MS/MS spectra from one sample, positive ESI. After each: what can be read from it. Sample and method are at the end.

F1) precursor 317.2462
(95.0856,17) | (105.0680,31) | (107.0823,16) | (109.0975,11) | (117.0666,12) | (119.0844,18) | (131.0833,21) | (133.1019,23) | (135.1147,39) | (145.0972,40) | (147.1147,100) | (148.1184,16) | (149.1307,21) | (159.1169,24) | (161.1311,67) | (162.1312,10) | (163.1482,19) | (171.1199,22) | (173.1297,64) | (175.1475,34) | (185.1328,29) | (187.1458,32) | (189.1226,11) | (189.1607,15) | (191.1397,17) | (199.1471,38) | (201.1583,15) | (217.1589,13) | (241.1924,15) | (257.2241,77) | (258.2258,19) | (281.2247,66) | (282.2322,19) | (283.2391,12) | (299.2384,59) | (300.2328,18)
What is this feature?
Ion formula C21H33O2+; adduct and structure open. Class: Steroids and steroid derivatives. RT 279 s.
Assigned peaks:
  95.0856 C7H11+
  105.0680 C8H9+
  119.0844 C9H11+
  131.0833 C10H11+
  133.1019 C10H13+
  135.1147 C10H15+
  147.1147 C11H15+
  149.1307 C11H17+
  159.1169 C12H15+
  161.1311 C12H17+
  163.1482 C12H19+
  175.1475 C13H19+
  185.1328 C14H17+
  187.1458 C14H19+
  199.1471 C15H19+
  217.1589 C15H21O+
  241.1924 C18H25+
  257.2241 C19H29+
  281.2247 C21H29+
Candidates, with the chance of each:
  CC(=O)C1(O)CCC2C3CCC4CC(O)CCC4(C)C3CCC21C as [M+H-H2O]+ 0.41
  5beta-pregnan-3,20-dione, CC(=O)C1CCC2C3CCC4CC(=O)CCC4(C)C3CCC12C as [M+H]+ 0.12
  3alpha,12alpha-Dihydroxy-5beta-pregnan-20-one, CC(=O)C1CCC2C3CCC4CC(O)CCC4(C)C3CC(O)C12C as [M+H-H2O]+ 0.05
  CC(=O)C1(O)CC(O)C2C3CCC4CCCCC4(C)C3CCC21C as [M+H-H2O]+ 0.04
  Lycopersiconol, CC(=O)C1C(O)CC2C3CCC4CC(O)CCC4(C)C3CCC21C as [M+H-H2O]+ 0.04
  none of these 0.34

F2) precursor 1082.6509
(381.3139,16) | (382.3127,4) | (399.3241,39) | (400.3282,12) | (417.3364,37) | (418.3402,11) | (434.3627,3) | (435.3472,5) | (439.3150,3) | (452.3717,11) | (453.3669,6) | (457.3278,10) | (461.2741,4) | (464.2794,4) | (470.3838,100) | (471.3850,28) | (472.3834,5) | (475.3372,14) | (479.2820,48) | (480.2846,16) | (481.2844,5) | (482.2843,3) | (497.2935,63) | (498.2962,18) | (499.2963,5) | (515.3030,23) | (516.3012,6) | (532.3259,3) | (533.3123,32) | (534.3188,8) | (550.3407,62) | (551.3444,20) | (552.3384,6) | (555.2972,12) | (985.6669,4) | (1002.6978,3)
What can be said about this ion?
Ion formula C54H100NO16S2+; adduct and structure open. Another ion of the same compound would help confirm this. RT 288 s.
Assigned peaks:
  382.3127 C23H44NOS+
  452.3717 C27H50NO4+
  453.3669 C31H49O2+
  472.3834 C27H54NO3S+

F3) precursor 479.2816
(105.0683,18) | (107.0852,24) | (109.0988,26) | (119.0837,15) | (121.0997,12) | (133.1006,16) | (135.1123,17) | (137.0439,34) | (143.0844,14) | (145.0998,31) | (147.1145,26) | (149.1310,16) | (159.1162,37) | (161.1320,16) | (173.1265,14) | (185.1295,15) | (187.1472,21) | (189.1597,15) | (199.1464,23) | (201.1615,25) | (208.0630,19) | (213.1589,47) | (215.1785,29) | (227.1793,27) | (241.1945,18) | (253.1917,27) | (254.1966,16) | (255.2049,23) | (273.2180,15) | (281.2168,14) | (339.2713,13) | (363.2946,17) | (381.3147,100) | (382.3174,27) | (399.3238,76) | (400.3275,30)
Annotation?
Ion formula C27H43O5S+; adduct and structure open. Co-elutes with F2, which gives this ion as a fragment: possibly formed in the source. RT 288 s.
Assigned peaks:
  105.0683 C8H9+
  107.0852 C8H11+
  119.0837 C9H11+
  121.0997 C9H13+
  133.1006 C10H13+
  137.0439 C4H9O5+
  143.0844 C11H11+
  145.0998 C11H13+
  147.1145 C11H15+
  149.1310 C11H17+
  159.1162 C12H15+
  161.1320 C12H17+
  187.1472 C14H19+
  199.1464 C15H19+
  201.1615 C15H21+
  215.1785 C16H23+
  241.1945 C18H25+
  253.1917 C19H25+
  273.2180 C19H29O+
  339.2713 C21H39OS+
  381.3147 C27H41O+
  399.3238 C27H43O2+

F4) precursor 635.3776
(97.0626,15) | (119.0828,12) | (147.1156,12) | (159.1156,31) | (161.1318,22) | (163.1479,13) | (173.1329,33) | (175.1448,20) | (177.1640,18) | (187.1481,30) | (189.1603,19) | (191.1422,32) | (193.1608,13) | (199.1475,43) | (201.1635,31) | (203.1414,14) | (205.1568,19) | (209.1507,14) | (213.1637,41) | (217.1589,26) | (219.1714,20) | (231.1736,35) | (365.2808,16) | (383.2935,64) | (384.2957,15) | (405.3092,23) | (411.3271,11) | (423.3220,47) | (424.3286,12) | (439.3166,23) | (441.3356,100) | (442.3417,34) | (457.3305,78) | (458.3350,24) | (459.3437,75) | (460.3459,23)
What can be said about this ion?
Ion formula C35H55O10+; adduct and structure open. RT 292 s.
Assigned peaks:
  147.1156 C11H15+
  159.1156 C12H15+
  161.1318 C12H17+
  163.1479 C12H19+
  173.1329 C13H17+
  177.1640 C13H21+
  187.1481 C14H19+
  191.1422 C13H19O+
  199.1475 C15H19+
  201.1635 C15H21+
  203.1414 C14H19O+
  205.1568 C14H21O+
  209.1507 C13H21O2+
  213.1637 C16H21+
  217.1589 C15H21O+
  219.1714 C15H23O+
  231.1736 C16H23O+
  365.2808 C26H37O+
  383.2935 C26H39O2+
  405.3092 C29H41O+
  423.3220 C29H43O2+
  439.3166 C29H43O3+
  441.3356 C29H45O3+
  457.3305 C29H45O4+
  459.3437 C29H47O4+

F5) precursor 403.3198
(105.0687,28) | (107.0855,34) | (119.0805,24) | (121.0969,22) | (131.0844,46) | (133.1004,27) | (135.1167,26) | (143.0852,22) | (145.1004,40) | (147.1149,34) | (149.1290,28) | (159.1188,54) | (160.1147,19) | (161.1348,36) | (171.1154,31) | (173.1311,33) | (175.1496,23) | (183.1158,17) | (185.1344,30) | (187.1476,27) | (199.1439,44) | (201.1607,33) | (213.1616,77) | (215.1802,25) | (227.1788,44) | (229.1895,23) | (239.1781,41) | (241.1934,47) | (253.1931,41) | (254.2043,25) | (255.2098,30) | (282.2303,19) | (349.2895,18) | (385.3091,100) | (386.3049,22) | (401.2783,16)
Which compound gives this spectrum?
Ion formula C26H43O3+; adduct and structure open. RT 293 s.
Assigned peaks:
  105.0687 C8H9+
  107.0855 C8H11+
  131.0844 C10H11+
  133.1004 C10H13+
  135.1167 C10H15+
  143.0852 C11H11+
  145.1004 C11H13+
  147.1149 C11H15+
  171.1154 C13H15+
  173.1311 C13H17+
  183.1158 C14H15+
  187.1476 C14H19+
  201.1607 C15H21+
  213.1616 C16H21+
  227.1788 C17H23+
  241.1934 C18H25+
  255.2098 C19H27+
  349.2895 C26H37+
  385.3091 C26H41O2+

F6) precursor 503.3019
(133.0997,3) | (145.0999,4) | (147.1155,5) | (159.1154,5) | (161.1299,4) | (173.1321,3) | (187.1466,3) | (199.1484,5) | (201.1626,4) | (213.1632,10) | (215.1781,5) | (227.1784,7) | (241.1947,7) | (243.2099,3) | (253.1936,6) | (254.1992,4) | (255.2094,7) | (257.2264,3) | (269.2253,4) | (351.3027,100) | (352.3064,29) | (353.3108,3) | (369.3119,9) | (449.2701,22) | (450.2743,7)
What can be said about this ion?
Ion C26H47O7S+, likely [M+H]+ of C26H46O7S; structure open. Class: Steroids and steroid derivatives. RT 306 s.
Assigned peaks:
  145.0999 C11H13+
  147.1155 C11H15+
  159.1154 C12H15+
  213.1632 C16H21+
  215.1781 C16H23+
  227.1784 C17H23+
  253.1936 C19H25+
  255.2094 C19H27+
  269.2253 C20H29+
  351.3027 C23H43S+
  449.2701 C26H41O4S+
Candidates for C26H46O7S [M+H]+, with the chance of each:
  CCC1C(O)C2C3CCC(C(C)CCCOS(=O)(=O)O)C3(C)CC(O)C2C2(C)CCC(O)CC12 0.10
  CCC(CCC(C)C1CCC2C3C(O)CC4CC(O)CCC4(C)C3CC(O)C12C)OS(=O)(=O)O (in silico) 0.07
  CC(CCCCCOS(=O)(=O)O)C1CCC2C3C(O)CC4CC(O)CCC4(C)C3CC(O)C12C (in silico) 0.03
  none of these 0.80

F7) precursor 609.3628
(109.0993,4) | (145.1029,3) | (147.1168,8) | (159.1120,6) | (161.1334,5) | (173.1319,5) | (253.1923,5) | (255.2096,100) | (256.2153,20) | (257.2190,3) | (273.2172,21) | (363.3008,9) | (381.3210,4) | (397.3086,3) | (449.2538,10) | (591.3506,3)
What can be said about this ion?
Ion C33H53O10+, likely [M+H]+ of C33H52O10; structure open. Class: Steroids and steroid derivatives. RT 311 s.
Assigned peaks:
  147.1168 C11H15+
  173.1319 C13H17+
  253.1923 C19H25+
  255.2096 C19H27+
  273.2172 C19H29O+
  363.3008 C27H39+
  449.2538 C25H37O7+

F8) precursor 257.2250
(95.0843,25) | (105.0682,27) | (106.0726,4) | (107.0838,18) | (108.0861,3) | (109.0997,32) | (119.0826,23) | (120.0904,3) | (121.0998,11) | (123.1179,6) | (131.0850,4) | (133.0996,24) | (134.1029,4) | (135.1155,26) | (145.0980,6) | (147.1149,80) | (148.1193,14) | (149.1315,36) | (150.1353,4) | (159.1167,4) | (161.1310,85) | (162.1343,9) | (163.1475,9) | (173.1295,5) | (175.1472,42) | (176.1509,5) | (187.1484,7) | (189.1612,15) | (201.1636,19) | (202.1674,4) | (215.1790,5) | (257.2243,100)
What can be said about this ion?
Ion formula C19H29+; adduct and structure open. RT 312 s.
Assigned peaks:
  95.0843 C7H11+
  105.0682 C8H9+
  107.0838 C8H11+
  109.0997 C8H13+
  121.0998 C9H13+
  131.0850 C10H11+
  133.0996 C10H13+
  135.1155 C10H15+
  147.1149 C11H15+
  149.1315 C11H17+
  159.1167 C12H15+
  161.1310 C12H17+
  163.1475 C12H19+
  175.1472 C13H19+
  187.1484 C14H19+
  189.1612 C14H21+
  201.1636 C15H21+
  215.1790 C16H23+
  257.2243 precursor
Candidates, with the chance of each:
  Androstane-3,17-diol, CC12CCC3C(CCC4CC(O)CCC43C)C1CCC2O as [M+H-2H2O]+ 0.16
  CC12CCCC1C1CC=C3CC(O)CCC3(C)C1CC2 as [M+H-H2O]+ 0.09
  CC12CCCC=C1CCC1C2CCC2(C)C(O)CCC12 as [M+H-H2O]+ 0.09
  none of these 0.66

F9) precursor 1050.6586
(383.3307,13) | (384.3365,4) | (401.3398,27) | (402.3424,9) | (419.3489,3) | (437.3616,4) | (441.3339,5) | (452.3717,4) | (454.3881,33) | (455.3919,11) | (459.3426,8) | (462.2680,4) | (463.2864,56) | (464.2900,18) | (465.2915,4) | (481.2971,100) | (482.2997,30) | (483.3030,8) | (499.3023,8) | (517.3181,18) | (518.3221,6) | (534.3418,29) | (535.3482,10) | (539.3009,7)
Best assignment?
Ion C54H100NO14S2+, likely [2M+NH4]+ of C27H48O7S; structure open. Another ion of the same compound would help confirm this. RT 320 s.
Assigned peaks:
  454.3881 C27H52NO4+
  459.3426 C29H47O4+

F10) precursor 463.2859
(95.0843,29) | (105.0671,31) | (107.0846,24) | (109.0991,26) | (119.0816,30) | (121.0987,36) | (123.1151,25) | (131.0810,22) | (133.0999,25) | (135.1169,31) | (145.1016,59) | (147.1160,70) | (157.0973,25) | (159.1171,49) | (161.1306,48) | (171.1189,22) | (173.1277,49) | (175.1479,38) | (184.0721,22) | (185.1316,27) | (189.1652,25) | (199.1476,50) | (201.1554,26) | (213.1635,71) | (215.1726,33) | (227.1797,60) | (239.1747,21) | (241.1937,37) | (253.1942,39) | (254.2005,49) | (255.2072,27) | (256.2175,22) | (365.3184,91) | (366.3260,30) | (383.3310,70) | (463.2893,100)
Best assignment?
Ion formula C27H43O4S+; adduct and structure open. Class: Steroids and steroid derivatives. RT 322 s.
Assigned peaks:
  95.0843 C7H11+
  107.0846 C8H11+
  109.0991 C8H13+
  123.1151 C9H15+
  133.0999 C10H13+
  135.1169 C10H15+
  145.1016 C11H13+
  147.1160 C11H15+
  159.1171 C12H15+
  161.1306 C12H17+
  171.1189 C10H19S+
  175.1479 C13H19+
  185.1316 C14H17+
  189.1652 C11H25S+
  199.1476 C15H19+
  213.1635 C16H21+
  241.1937 C18H25+
  253.1942 C19H25+
  255.2072 C19H27+
  365.3184 C27H41+
  383.3310 C27H43O+
  463.2893 precursor

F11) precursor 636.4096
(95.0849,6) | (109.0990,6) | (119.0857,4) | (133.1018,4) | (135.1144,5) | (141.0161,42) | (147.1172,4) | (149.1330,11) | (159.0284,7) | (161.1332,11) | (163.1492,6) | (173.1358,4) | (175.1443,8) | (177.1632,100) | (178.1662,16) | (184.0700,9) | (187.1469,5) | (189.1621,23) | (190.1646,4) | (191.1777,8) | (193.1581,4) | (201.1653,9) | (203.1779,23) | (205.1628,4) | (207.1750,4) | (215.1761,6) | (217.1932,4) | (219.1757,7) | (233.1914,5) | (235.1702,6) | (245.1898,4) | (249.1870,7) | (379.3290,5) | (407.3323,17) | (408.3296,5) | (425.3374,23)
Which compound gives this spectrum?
Ion C35H58NO9+, likely [M+NH4]+ of C35H54O9; structure open. RT 336 s.
Assigned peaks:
  95.0849 C7H11+
  109.0990 C8H13+
  133.1018 C10H13+
  141.0161 C6H5O4+
  147.1172 C11H15+
  149.1330 C11H17+
  159.0284 C6H7O5+
  177.1632 C13H21+
  187.1469 C14H19+
  189.1621 C14H21+
  191.1777 C14H23+
  193.1581 C13H21O+
  203.1779 C15H23+
  215.1761 C16H23+
  245.1898 C17H25O+
  407.3323 C22H47O6+
  408.3296 C21H46NO6+
  425.3374 C29H45O2+

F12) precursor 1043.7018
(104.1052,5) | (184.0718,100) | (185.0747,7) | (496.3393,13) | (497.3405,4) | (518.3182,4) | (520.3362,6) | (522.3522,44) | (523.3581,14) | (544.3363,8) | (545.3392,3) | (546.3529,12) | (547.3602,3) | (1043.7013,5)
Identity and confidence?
Ion formula C52H105N2O14P2+; adduct and structure open. Class: Glycerophospholipids. RT 359 s.
Assigned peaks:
  104.1052 C5H14NO+
  184.0718 C5H15NO4P+

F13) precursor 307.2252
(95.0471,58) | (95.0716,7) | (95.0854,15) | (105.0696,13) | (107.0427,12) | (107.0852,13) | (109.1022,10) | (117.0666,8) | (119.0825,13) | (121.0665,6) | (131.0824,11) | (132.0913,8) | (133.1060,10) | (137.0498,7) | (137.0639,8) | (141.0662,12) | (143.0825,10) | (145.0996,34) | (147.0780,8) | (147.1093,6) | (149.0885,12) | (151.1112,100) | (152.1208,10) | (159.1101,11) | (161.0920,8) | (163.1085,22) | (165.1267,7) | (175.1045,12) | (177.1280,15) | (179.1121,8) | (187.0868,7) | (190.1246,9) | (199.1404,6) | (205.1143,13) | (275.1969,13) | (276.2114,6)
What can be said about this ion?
Ion formula C19H31O3+; adduct and structure open. RT 395 s.
Assigned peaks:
  95.0471 C6H7O+
  95.0854 C7H11+
  105.0696 C8H9+
  107.0852 C8H11+
  145.0996 C11H13+
  151.1112 C10H15O+
  165.1267 C11H17O+
  275.1969 C18H27O2+

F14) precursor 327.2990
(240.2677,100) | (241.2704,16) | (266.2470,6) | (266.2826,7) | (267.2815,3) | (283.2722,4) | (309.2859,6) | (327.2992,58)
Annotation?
Ion formula C19H39N2O2+; adduct and structure open. RT 412 s.
Assigned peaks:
  240.2677 C16H34N+
  266.2470 C17H32NO+
  266.2826 C18H36N+
  309.2859 C19H37N2O+
  327.2992 precursor

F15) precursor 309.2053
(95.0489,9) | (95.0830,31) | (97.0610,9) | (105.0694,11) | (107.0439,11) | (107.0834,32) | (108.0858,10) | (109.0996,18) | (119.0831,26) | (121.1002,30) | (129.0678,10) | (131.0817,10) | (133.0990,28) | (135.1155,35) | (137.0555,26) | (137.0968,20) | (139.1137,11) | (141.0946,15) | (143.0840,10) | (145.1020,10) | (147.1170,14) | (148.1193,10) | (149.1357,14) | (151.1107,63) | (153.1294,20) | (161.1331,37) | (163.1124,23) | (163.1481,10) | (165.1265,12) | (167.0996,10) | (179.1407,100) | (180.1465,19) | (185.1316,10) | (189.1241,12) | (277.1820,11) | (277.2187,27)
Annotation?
Ion formula C18H29O4+; adduct and structure open. RT 420 s.
Assigned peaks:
  95.0489 C6H7O+
  105.0694 C8H9+
  107.0834 C8H11+
  109.0996 C8H13+
  121.1002 C9H13+
  129.0678 C10H9+
  133.0990 C10H13+
  135.1155 C10H15+
  143.0840 C11H11+
  147.1170 C11H15+
  151.1107 C10H15O+
  163.1481 C12H19+
  165.1265 C11H17O+
  179.1407 C12H19O+

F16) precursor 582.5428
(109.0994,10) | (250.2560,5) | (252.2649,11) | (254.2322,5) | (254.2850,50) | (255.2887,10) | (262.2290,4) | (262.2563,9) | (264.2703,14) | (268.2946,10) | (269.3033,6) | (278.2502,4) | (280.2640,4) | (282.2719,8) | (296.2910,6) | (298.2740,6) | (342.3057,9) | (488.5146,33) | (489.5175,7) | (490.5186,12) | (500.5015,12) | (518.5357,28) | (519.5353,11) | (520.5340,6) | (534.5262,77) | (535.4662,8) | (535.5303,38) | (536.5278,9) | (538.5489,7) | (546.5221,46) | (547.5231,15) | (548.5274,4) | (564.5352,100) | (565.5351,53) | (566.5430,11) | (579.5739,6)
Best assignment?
Ion C36H72NO4+, likely [M+H]+ of C36H71NO4; structure open. RT 526 s.
Assigned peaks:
  109.0994 C8H13+
  252.2649 C17H34N+
  254.2850 C17H36N+
  280.2640 C18H34NO+
  296.2910 C19H38NO+
  298.2740 C18H36NO2+
  488.5146 C34H66N+
  500.5015 C31H66NO3+
  534.5262 C35H68NO2+
  538.5489 C35H72NO2+
  546.5221 C36H68NO2+
  564.5352 C36H70NO3+
Candidates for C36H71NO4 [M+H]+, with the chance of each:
  CCCCCCCCCCCCCC=CC(O)C(CO)NC(CCCCCCCCCCCCCCCC)C(=O)O (in silico) 0.07
  none of these 0.93

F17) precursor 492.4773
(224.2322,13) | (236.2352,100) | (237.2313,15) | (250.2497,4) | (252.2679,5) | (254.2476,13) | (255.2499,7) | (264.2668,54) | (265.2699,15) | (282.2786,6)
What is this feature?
ceramide; Cer 32:1;O2; C32H63NO3; [M+H-H2O]+. RT 537 s.
Assigned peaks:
  236.2352 C16H30N+
  252.2679 C17H34N+
  254.2476 C16H32NO+
  264.2668 C18H34N+
  282.2786 C18H36NO+

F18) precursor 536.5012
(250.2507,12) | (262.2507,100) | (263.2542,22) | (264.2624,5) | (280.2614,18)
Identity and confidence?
Ion C34H66NO3+, likely [M+H]+ of C34H65NO3; structure open. Class: Sphingolipids. RT 541 s.
Assigned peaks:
  250.2507 C17H32N+
  262.2507 C18H32N+
  280.2614 C18H34NO+

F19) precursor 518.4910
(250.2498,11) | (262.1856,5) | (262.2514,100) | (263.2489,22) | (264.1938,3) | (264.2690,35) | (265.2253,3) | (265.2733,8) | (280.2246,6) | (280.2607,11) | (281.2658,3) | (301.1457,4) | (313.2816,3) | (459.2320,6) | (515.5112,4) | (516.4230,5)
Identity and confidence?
Fragments are those of a ceramide. Mass fits Cer 34:2;O2, C34H65NO3, as [M+H-H2O]+. RT 543 s.
Assigned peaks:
  250.2498 C17H32N+
  262.2514 C18H32N+
  264.2690 C18H34N+
  280.2246 C17H30NO2+
  280.2607 C18H34NO+

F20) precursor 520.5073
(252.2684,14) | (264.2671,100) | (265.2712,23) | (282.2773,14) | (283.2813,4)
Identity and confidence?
Ion formula C34H66NO2+; adduct and structure open. Class: Sphingolipids. RT 565 s.
Assigned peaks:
  252.2684 C17H34N+
  264.2671 C18H34N+
  282.2773 C18H36NO+

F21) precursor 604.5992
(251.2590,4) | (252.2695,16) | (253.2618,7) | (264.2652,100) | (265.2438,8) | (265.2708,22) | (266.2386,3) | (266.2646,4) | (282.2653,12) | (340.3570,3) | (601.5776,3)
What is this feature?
[M+H-H2O]+ of Cer 18:1;O2/22:0, C40H79NO3 (rule-based lipid annotation). RT 694 s.
Assigned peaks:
  264.2652 C18H34N+

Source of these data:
Source given for the study: animalia
Acquired on: maXis
Preparation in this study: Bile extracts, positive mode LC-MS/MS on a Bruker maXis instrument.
Material: bile
Method: positive mode LC-MS/MS, maXis
Title: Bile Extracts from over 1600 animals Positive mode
